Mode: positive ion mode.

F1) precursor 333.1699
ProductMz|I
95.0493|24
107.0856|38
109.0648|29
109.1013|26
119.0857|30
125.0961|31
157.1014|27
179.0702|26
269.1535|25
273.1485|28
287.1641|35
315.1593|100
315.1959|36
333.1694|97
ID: Composition C19H25O5+; not identified further. (p = 0.99). Observed at 483 s.
Assigned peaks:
- 333.1694 C19H25O5+ (precursor)
- 315.1593 C19H23O4+
- 287.1641 C18H23O3+
- 273.1485 C17H21O3+
- 269.1535 C18H21O2+
- 179.0702 C10H11O3+
- 157.1014 C12H13+
- 125.0961 C8H13O+
- 119.0857 C9H11+
- 109.1013 C8H13+
- 109.0648 C7H9O+
- 107.0856 C8H11+
- 95.0493 C6H7O+

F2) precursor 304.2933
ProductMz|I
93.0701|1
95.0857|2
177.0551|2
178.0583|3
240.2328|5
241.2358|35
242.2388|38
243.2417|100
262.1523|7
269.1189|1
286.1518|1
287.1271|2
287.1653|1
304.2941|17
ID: Unassigned. Observed at 489 s.

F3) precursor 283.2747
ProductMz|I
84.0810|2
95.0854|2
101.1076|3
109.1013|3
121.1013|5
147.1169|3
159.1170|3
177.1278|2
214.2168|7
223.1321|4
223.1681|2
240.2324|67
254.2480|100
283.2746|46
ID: Composition C17H35N2O+; not identified further. (p = 0.94). Observed at 501 s.
Assigned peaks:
- 283.2746 C17H35N2O+ (precursor)
- 254.2480 C16H32NO+
- 240.2324 C15H30NO+
- 214.2168 C13H28NO+
- 121.1013 C9H13+

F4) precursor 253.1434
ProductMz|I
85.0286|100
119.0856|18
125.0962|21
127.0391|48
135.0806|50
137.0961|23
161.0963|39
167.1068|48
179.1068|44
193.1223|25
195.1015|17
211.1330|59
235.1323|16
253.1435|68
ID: Ion C14H21O4+; neutral C14H20O4, RDBE 5; structure open. Observed at 494 s.
Assigned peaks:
- 253.1435 C14H21O4+ (precursor)
- 235.1323 C14H19O3+
- 211.1330 C12H19O3+
- 195.1015 C11H15O3+
- 193.1223 C12H17O2+
- 179.1068 C11H15O2+
- 167.1068 C10H15O2+
- 161.0963 C11H13O+
- 137.0961 C9H13O+
- 135.0806 C9H11O+
- 127.0391 C6H7O3+
- 125.0962 C8H13O+
- 119.0856 C9H11+
- 85.0286 C4H5O2+

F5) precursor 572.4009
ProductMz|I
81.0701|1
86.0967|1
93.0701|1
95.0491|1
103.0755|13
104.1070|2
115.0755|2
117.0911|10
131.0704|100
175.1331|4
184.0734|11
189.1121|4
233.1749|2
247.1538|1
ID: Ion C27H58NO11+, likely [M+NH4]+ of C27H54O11; structure open. Class: Organooxygen compounds. (p = 0.97). Observed at 503 s.
Structure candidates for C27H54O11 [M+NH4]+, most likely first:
- 0.21 CC(O)COC(C)COC(C)COC(C)COC(C)COC(C)COC(C)COC(C)COC(C)C(=O)O (in silico)
- 0.06 CC(O)COC(C)COC(C)COC(C)C(=O)OC(C)COC(C)COC(C)COC(C)COC(C)CO
- 0.04 CC(O)COC(C)COC(C)COC(C)COC(C)COC(C)COC(C)COC(C)COCCC(=O)O
- 0.69 something else
Assigned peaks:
- 184.0734 C9H12O4+•
- 131.0704 C6H11O3+
- 117.0911 C6H13O2+
- 103.0755 C5H11O2+

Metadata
Source given for the study: Ocean Environmental Samples
Mass spectrometer: Q Exactive
Method: Q Exactive
Study: 220420 EcoHABMBARI0421 EnvMetabOrbi
